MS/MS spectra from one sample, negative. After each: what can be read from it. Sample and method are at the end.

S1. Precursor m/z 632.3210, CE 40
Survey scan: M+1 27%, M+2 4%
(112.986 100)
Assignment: Composition C28H52NNaO11P-; not identified further. Another ion of the same compound would help confirm this. Confidence 0.96. tR 9.8 min.
Annotated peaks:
112.986 = C2H2NaO4-

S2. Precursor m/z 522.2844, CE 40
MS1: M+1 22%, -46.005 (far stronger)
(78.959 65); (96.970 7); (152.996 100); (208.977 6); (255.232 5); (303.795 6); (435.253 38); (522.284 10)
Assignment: LPS 18:1, C24H46NO9P, [M-H]- (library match). Belongs to lysophosphatidylserine. tR 9.8 min.
Annotated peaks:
78.959 = O3P-
96.970 = H2O4P-
152.996 = C3H6O5P-
435.253 = C21H40O7P-
522.284 = precursor

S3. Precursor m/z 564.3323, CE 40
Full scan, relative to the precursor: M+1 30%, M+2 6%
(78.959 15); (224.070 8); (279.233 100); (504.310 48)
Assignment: Level 3: LPC 18:2 | C26H50NO7P | [M+HCOO]-. tR 9.9 min.
Annotated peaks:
78.959 = O3P-
224.070 = C7H15NO5P-
279.233 = C18H31O2-
504.310 = C25H47NO7P-

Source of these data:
Organism: Homo sapiens
Instrument: Thermo Q Exactive HF-X Orbitrap
Method: reversed phase C18, negative mode
Treatment: untreated control
Material: monocytes (cultured cells)
Sample: chromatography: Reversed phase; ACQUITY UPLC BEH C18 (100 x 2.1mm,1.7um); sample source: Cultured cells
Study: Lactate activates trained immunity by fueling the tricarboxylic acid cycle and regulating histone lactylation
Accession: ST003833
